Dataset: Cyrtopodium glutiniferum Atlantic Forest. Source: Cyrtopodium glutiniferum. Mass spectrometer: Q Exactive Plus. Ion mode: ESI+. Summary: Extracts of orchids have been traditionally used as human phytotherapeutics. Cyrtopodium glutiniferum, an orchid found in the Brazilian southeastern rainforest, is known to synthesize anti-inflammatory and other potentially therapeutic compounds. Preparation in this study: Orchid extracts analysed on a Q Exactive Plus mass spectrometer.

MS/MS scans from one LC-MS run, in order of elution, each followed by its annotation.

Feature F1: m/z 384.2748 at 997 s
intense (above 50% of base peak)	90.0557 [C3H8NO2+] 295.2276 [C18H31O3+ (C3H7NO2 lost)] 366.2651 [C21H36NO4+ (H2O lost)]
moderate (10-50%)	67.0552 [C5H7+] 71.0863 [C5H11+] 79.0548 [C6H7+] 81.0706 [C6H9+] 93.0703 [C7H9+] 95.0863 [C7H11+] 99.0812 [C6H11O+] 106.0503 [C3H8NO3+] 141.1278 [C9H17O+] 277.2170 [C18H29O2+] 296.2303 320.2599 [C20H34NO2+ (CH2O2 + H2O lost)] 338.2705 [C20H36NO3+ (CH2O2 lost)] 367.2690 384.2786 [C21H38NO5+ precursor]
Assignment: Ion formula C21H38NO5+; adduct and structure open. Estimated probability 1.00.

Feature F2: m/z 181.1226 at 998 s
intense (above 50% of base peak)	137.0601 [C8H9O2+ (C3H8 lost)] 181.1225 [C11H17O2+ precursor]
moderate (10-50%)	93.0705 [C7H9+ (C4H8O2 lost)] 95.0864 [C7H11+ (C4H6O2 lost)] 107.0861 [C8H11+ (C3H6O2 lost)] 112.9672 116.9725 121.1015 [C9H13+ (C2H4O2 lost)] 122.0607 123.0809 [C8H11O+ (C3H6O lost)] 130.9777 135.1171 [C10H15+ (CH2O2 lost)] 136.0761 158.9727 163.0866 163.1121 [C11H15O+ (H2O lost)] 164.0709
faint (below 10%)	81.0343 [C5H5O+]
Assignment: Ion formula C11H17O2+; adduct and structure open. Estimated probability 1.00.

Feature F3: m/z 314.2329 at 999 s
intense (above 50% of base peak)	106.0505 [C3H8NO3+]
moderate (10-50%)	60.0453 [C2H6NO+] 69.0707 [C5H9+] 88.0400 [C3H6NO2+] 314.2332 [C17H32NO4+ precursor]
faint (below 10%)	67.0551 [C5H7+] 81.0705 [C6H9+] 83.0861 [C6H11+] 93.0706 [C7H9+] 95.0863 [C7H11+] 107.0538 107.0858 [C8H11+] 109.1018 [C8H13+] 121.0652 121.1016 [C9H13+] 133.1015 135.1170 [C10H15+] 177.0551
Assignment: Ion formula C17H32NO4+; adduct and structure open. Estimated probability 0.99.

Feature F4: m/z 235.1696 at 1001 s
intense (above 50% of base peak)	93.0706 [C7H9+] 235.1692 [C15H23O2+ precursor]
moderate (10-50%)	67.0550 [C5H7+] 79.0548 [C6H7+] 81.0706 [C6H9+] 91.0549 [C7H7+] 95.0862 [C7H11+] 105.0703 [C8H9+] 107.0862 [C8H11+] 109.1017 [C8H13+] 119.0860 [C9H11+] 121.1019 [C9H13+] 133.1015 [C10H13+] 194.0816 195.1145 217.0983 217.1947 218.0813
Assignment: Ion formula C15H23O2+; adduct and structure open. Estimated probability 1.00.

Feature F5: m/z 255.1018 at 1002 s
intense (above 50% of base peak)	255.1023 [C16H15O3+ precursor]
moderate (10-50%)	81.0706 [C6H9+] 95.0862 179.0859 [C14H11+ (C2H4O3 lost)] 197.0966 [C14H13O+ (C2H2O2 lost)] 207.0806 [C15H11O+ (CH4O2 lost)] 237.1857
faint (below 10%)	57.0709 [C4H9+] 67.0552 [C5H7+] 69.0707 [C5H9+] 93.0704 [C7H9+] 107.0859 [C8H11+] 109.1016 135.1171 169.1018 [C13H13+ (C3H2O3 lost)] 178.0782 [C14H10+•] 182.0733 [C13H10O+•] 198.0995
Assignment: Ion formula C16H15O3+; adduct and structure open. Estimated probability 0.99.

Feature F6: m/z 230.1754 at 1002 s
intense (above 50% of base peak)	130.1231 [C7H16NO+]
moderate (10-50%)	98.0608 213.0663
faint (below 10%)	69.0342 69.0705 71.0497 [C4H7O+] 86.0608 93.0703 95.0861 [C7H11+] 97.0289 112.1125 [C7H14N+] 128.0710 [C6H10NO2+] 131.1268 156.1023 [C8H14NO2+ (C4H10O lost)] 166.0860 174.1132 [C8H16NO3+ (C4H8 lost)] 194.0811 212.0915
Assignment: Level 3: C12H23NO3 | [M+H]+ | Icaridin or isomer | CCC(C)OC(=O)N1CCCCC1CCO

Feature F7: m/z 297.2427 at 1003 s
intense (above 50% of base peak)	131.0495 137.0600 [C8H9O2+]
moderate (10-50%)	67.0550 [C5H7+] 69.0705 [C5H9+] 81.0705 [C6H9+] 95.0861 [C7H11+] 105.0703 [C8H9+] 144.0810 145.0288 162.0917 177.0554 279.2323 [C18H31O2+ (H2O lost)]
faint (below 10%)	83.0862 [C6H11+] 93.0706 [C7H9+] 103.0551 [C8H7+] 107.0856 [C8H11+] 109.1014 [C8H13+] 151.0753 [C9H11O2+]
Assignment: Ion formula C18H33O3+; adduct and structure open. Estimated probability 1.00.

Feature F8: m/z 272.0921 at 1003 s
intense (above 50% of base peak)	272.0917 [C15H14NO4+ precursor]
moderate (10-50%)	137.0602 [C8H9O2+] 166.0867 211.0628 [C13H9NO2+•] 228.0660 [C13H10NO3+ (C2H4O lost)]
faint (below 10%)	105.0705 [C8H9+] 119.0861 [C9H11+] 131.0860 [C10H11+] 133.1017 136.0761 [C8H10NO+] 145.1014 148.0761 [C9H10NO+] 161.0966 183.0679 [C12H9NO+•] 212.0658 229.0711 239.0577 257.0674
Assignment: Ion C15H14NO4+, likely [M+H]+ of C15H13NO4; structure open. Estimated probability 0.99.

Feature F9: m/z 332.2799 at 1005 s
intense (above 50% of base peak)	88.0763 [C4H10NO+] 106.0869 [C4H12NO2+] 314.2690
moderate (10-50%)	70.0659 [C4H8N+] 81.0706 [C6H9+] 98.9847 107.0858 [C8H11+] 241.0851 301.1042 332.2788 [C18H38NO4+ precursor]
faint (below 10%)	69.0705 [C5H9+] 95.0861 [C7H11+] 106.0501 [C3H8NO3+] 121.1013 [C9H13+] 273.1126 300.0951 314.2360 315.2703
Assignment: Ion formula C18H38NO4+; adduct and structure open. Estimated probability 0.94.

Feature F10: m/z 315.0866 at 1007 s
intense (above 50% of base peak)	315.0871 [C17H15O6+ precursor]
moderate (10-50%)	229.0508 [C13H9O4+ (C4H6O2 lost)] 240.0422 [C14H8O4+•] 254.0578 [C15H10O4+•] 257.0454 [C14H9O5+ (C3H6O lost)] 272.0682 [C15H12O5+•]
faint (below 10%)	67.0550 [C5H7+] 95.0860 212.0467 226.0629 [C14H10O3+•] 239.0338 255.0621 268.0373 [C15H8O5+•] 269.0446 [C15H9O5+ (C2H6O lost)] 273.0728 273.1007 287.0919 [C16H15O5+ (CO lost)] 300.0641 [C16H12O6+•]
Assignment: Ion formula C17H15O6+; adduct and structure open. May be an in-source fragment. Estimated probability 1.00.

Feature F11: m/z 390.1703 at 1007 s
intense (above 50% of base peak)	107.0497 [C7H7O+] 149.0237 [C8H5O3+]
moderate (10-50%)	266.1185 [C17H16NO2+]
faint (below 10%)	57.0706 [C4H9+] 71.0864 [C5H11+] 95.0859 106.0504 [C3H8NO3+] 108.0531 118.0658 120.0659 160.0753 167.0346 [C8H7O4+] 267.1209 279.1601 284.1286 354.2629 372.1607 [C24H22NO3+ (H2O lost)] 373.1625
Assignment: Best ion formula, uncertain: C24H24NO4+. Estimated probability 0.64.

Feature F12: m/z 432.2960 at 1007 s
intense (above 50% of base peak)	74.0608 [C3H8NO+] 120.0660 [C4H10NO3+]
moderate (10-50%)	56.0504 [C3H6N+] 102.0556 [C4H8NO2+] 396.2751 [C22H38NO5+ (2 H2O lost)] 414.2854 432.2949 [C22H42NO7+ precursor]
faint (below 10%)	67.0552 [C5H7+] 81.0706 [C6H9+] 93.0706 [C7H9+] 95.0863 [C7H11+] 165.1277 277.2164 284.1859 304.1773 378.2638 397.2790 415.2953
Assignment: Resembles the [M+H]+ spectrum of 3-hydroxyhexadecanoyl homoserine (CCCCCCCCCCCCCC(O)CC(=O)NC(CCO)C(=O)O, m/z 374.2901); the precursor differs by +C2H2O2. Formula C22H41NO7, [M+H]+. The link is tentative.

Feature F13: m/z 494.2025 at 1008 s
intense (above 50% of base peak)	105.0704 [C8H9+] 229.1228 [C15H17O2+]
moderate (10-50%)	151.0757 [C9H11O2+] 230.1262 253.1229 [C17H17O2+]
faint (below 10%)	85.0291 [C4H5O2+] 97.0291 105.0189 [C3H5O4+] 106.0738 109.0287 127.0395 [C6H7O3+] 137.0599 [C8H9O2+] 145.0501 254.1258 271.1339 [C17H19O3+] 295.1339 [C19H19O3+] 337.1438 441.1564 [C24H25O8+ (2 H2O + NH3 lost)]
Assignment: Ion C24H32NO10+, likely [M+NH4]+ of C24H28O10; structure open. Likely class: Stilbenes. Estimated probability 0.99.

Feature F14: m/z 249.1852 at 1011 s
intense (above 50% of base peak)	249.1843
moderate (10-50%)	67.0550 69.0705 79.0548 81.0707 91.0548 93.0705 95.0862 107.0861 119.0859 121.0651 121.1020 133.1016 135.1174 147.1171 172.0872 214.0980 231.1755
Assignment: No confident match or formula.

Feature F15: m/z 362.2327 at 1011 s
intense (above 50% of base peak)	106.0505 [C3H8NO3+] 362.2339 [C21H32NO4+ precursor]
moderate (10-50%)	60.0453 [C2H6NO+] 79.0549 [C6H7+] 81.0705 [C6H9+] 88.0397 [C3H6NO2+] 91.0546 [C7H7+] 93.0704 [C7H9+] 105.0703 [C8H9+] 107.0860 [C8H11+] 131.0859 [C10H11+] 133.1016 [C10H13+] 145.1013 [C11H13+] 159.1169 [C12H15+] 257.1907 [C18H25O+] 275.2012 [C18H27O2+ (C3H5NO2 lost)]
faint (below 10%)	67.0550 [C5H7+] 171.1170 [C13H15+]
Assignment: Ion formula C21H32NO4+; adduct and structure open. Estimated probability 1.00.

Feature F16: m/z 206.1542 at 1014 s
intense (above 50% of base peak)	105.0704 [C8H9+] 122.0969 [C8H12N+ (C5H8O lost)]
moderate (10-50%)	57.0707 [C4H9+] 106.0738 116.0533 206.1542 [C13H20NO+ precursor]
faint (below 10%)	81.0341 [C5H5O+] 81.0707 [C6H9+] 88.0222 91.0547 [C7H7+] 95.0863 [C7H11+] 119.0498 [C8H7O+ (C5H13N lost)] 147.0444 149.0236 164.0469 165.0661 179.0705 188.0709
Assignment: Ion C13H20NO+, likely [M+H]+ of C13H19NO; structure open. Estimated probability 0.99.

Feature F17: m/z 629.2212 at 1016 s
intense (above 50% of base peak)	137.0601 [C8H9O2+] 629.2222 [C30H38NaO13+ precursor]
moderate (10-50%)	159.0421 [C8H8NaO2+] 247.0582 [C11H12NaO5+]
faint (below 10%)	57.0708 81.0342 97.0292 122.0369 138.0635 201.0543 248.0621 269.0997 493.1694
Assignment: Ion C30H38NaO13+, likely [M+Na]+ of C30H38O13; structure open. Estimated probability 0.98.

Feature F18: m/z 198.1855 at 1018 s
intense (above 50% of base peak)	74.0972 [C4H12N+] 198.1857 [C12H24NO+ precursor]
moderate (10-50%)	100.0763 [C5H10NO+ (C7H14 lost)]
faint (below 10%)	55.0551 57.0707 69.0707 [C5H9+] 72.0452 [C3H6NO+] 75.0271 83.0863 [C6H11+] 93.0706 95.0864 97.1018 109.0766 121.0764 135.0919 158.1544 163.0867 181.0976
Assignment: Ion formula C12H24NO+; adduct and structure open. Estimated probability 0.94.

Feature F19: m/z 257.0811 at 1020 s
intense (above 50% of base peak)	257.0812 [C15H13O4+ precursor]
moderate (10-50%)	169.0651 [C12H9O+ (C3H4O3 lost)] 183.0808 [C13H11O+ (C2H2O3 lost)] 197.0602 [C13H9O2+ (C2H4O2 lost)] 207.0446 211.0758 [C14H11O2+ (CH2O2 lost)] 225.0551 [C14H9O3+ (CH4O lost)] 229.0862 [C14H13O3+ (CO lost)]
faint (below 10%)	99.0808 141.0699 [C11H9+] 142.1227 145.1015 155.0495 [C11H7O+] 165.0701 [C13H9+ (C2H4O4 lost)] 198.0642 212.0800 226.0582 239.0700
Assignment: Ion formula C15H13O4+; adduct and structure open. Estimated probability 0.99.

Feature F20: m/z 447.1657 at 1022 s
intense (above 50% of base peak)	243.1020 [C15H15O3+]
moderate (10-50%)	69.0343 [C4H5O+] 81.0342 [C5H5O+] 85.0291 [C4H5O2+] 109.0288 [C6H5O2+] 127.0396 [C6H7O3+] 187.0601 [C8H11O5+] 225.0916 [C15H13O2+] 244.1056 267.1024 [C17H15O3+] 309.1126 [C19H17O4+] 333.1118 351.1236 [C21H19O5+ (C2H8O4 lost)]
faint (below 10%)	97.0289 [C5H5O2+] 99.0445 [C5H7O2+] 197.0963 [C14H13O+] 211.0762 [C14H11O2+] 268.1053
Assignment: Ion C23H27O9+, likely [M+H]+ of C23H26O9; structure open. Estimated probability 0.98.

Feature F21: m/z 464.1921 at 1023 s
intense (above 50% of base peak)	243.1021 [C15H15O3+]
moderate (10-50%)	69.0344 [C4H5O+] 81.0342 [C5H5O+] 85.0291 [C4H5O2+] 109.0289 [C6H5O2+] 127.0394 [C6H7O3+] 187.0606 [C8H11O5+] 243.0495 244.1057 245.0636 267.1020 [C17H15O3+] 309.1126 333.1123 351.1235 [C21H19O5+]
faint (below 10%)	97.0291 [C5H5O2+] 197.0968 [C14H13O+] 211.0760 [C14H11O2+] 225.0914 [C15H13O2+]
Assignment: Ion C23H30NO9+, likely [M+NH4]+ of C23H26O9; structure open. Estimated probability 1.00.

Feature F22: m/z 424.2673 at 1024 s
intense (above 50% of base peak)	424.2682 [C21H39NNaO6+ precursor]
moderate (10-50%)	353.2308 [C18H34NaO5+ (C3H5NO lost)] 406.2573 [C21H37NNaO5+ (H2O lost)]
faint (below 10%)	105.0704 [C8H9+] 152.9673 191.2168 239.1506 [C10H23O6+] 305.7350 334.2372 [C18H33NNaO3+ (C3H6O3 lost)] 335.2217 336.2257 354.2354 357.3370 407.2572
Assignment: Ion C21H39NNaO6+, likely [M+Na]+ of C21H39NO6; structure open. Estimated probability 0.96.

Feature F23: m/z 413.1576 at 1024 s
intense (above 50% of base peak)	413.1576 [C21H26NaO7+ precursor]
moderate (10-50%)	216.0760 [C11H13NaO3+•]
faint (below 10%)	56.0502 74.0606 81.0705 86.0604 95.0860 102.0553 106.0504 120.0661 121.0688 176.0445 201.0523 [C10H10NaO3+] 217.0790 229.0839 395.2617 396.2753
Assignment: Ion C21H26NaO7+, likely [M+Na]+ of C21H26O7; structure open. Estimated probability 0.97.
Structure candidates for C21H26O7 [M+Na]+, most likely first: C=CCc1cc(OC)c(OC(CO)C(O)c2ccc(O)c(OC)c2)c(OC)c1 (in silico) (0.07); C=CCc1cc(OC)c(OC(C)C(O)c2cc(O)c(O)c(OC)c2)c(OC)c1 (in silico) (0.06); not listed (0.87)

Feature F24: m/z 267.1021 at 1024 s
intense (above 50% of base peak)	267.1016 [C17H15O3+ precursor]
moderate (10-50%)	69.0706 [C5H9+] 73.0292 [C3H5O2+] 81.0705 [C6H9+] 95.0861 98.9846 121.0653 [C8H9O+] 131.0495 [C9H7O+] 194.0736 [C14H10O+•] 207.0806 [C15H11O+ (C2H4O2 lost)] 209.0965 [C15H13O+ (C2H2O2 lost)] 224.0837 [C15H12O2+•] 235.0752 236.0821 239.1067 [C16H15O2+ (CO lost)] 249.1848
faint (below 10%)	89.0602 252.0775
Assignment: Ion formula C17H15O3+; adduct and structure open. Estimated probability 0.98.

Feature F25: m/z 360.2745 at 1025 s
intense (above 50% of base peak)	90.0556 [C3H8NO2+]
moderate (10-50%)	69.0705 [C5H9+] 74.0606 [C3H8NO+] 81.0705 [C6H9+] 95.0858 [C7H11+] 109.1017 [C8H13+] 121.1017 [C9H13+] 297.1013 315.1126 324.2534
faint (below 10%)	67.0548 [C5H7+] 83.0863 [C6H11+] 93.0704 [C7H9+] 107.0861 [C8H11+] 135.1169 [C10H15+] 325.2590 342.2264 342.2651 [C19H36NO4+ (H2O lost)]
Assignment: Ion C19H38NO5+, likely [M+H]+ of C19H37NO5; structure open. Estimated probability 0.93.

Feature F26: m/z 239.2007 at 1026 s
intense (above 50% of base peak)	69.0707 [C5H9+] 81.0706 [C6H9+] 83.0862 [C6H11+] 89.0604 95.0863 [C7H11+] 97.1018 [C7H13+]
moderate (10-50%)	55.0551 [C4H7+] 67.0551 [C5H7+] 93.0708 [C7H9+] 107.0861 [C8H11+] 109.1016 [C8H13+] 119.0859 [C9H11+] 133.0863 133.1017 147.1171 198.1857 203.1802 [C15H23+ (2 H2O lost)] 239.2008 [C15H27O2+ precursor]
Assignment: Ion formula C15H27O2+; adduct and structure open. Estimated probability 1.00.

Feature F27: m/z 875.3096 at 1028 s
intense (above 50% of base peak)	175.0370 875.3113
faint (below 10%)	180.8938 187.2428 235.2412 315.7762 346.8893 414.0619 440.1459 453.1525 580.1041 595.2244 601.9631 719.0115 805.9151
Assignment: Unassigned.

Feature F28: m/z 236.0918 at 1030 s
intense (above 50% of base peak)	95.0863 [C7H11+] 236.0918 [C12H14NO4+ precursor]
moderate (10-50%)	67.0551 [C5H7+] 81.0707 [C6H9+] 85.0289 [C4H5O2+] 85.0653 [C5H9O+] 93.0703 [C7H9+] 107.0858 [C8H11+] 109.1016 121.1015 [C9H13+] 122.0606 [C7H8NO+] 123.0804 [C8H11O+] 190.0864 [C11H12NO2+ (CH2O2 lost)] 194.0819 [C10H12NO3+ (C2H2O lost)] 196.1699 218.0818 [C12H12NO3+ (H2O lost)] 219.1127 219.1377
Assignment: Ion formula C12H14NO4+; adduct and structure open. Estimated probability 0.97.

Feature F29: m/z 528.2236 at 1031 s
intense (above 50% of base peak)	255.1020 [C16H15O3+]
moderate (10-50%)	107.0497 [C7H7O+] 197.0963 [C14H13O+] 243.1020 [C15H15O3+] 256.1053 349.1442 [C22H21O4+]
faint (below 10%)	85.0289 97.0290 108.0532 179.0856 198.1004 207.0805 [C15H11O+] 211.0759 225.0916 244.1051 350.1479
Assignment: Ion C28H34NO9+, likely [M+NH4]+ of C28H30O9; structure open. Estimated probability 0.99.
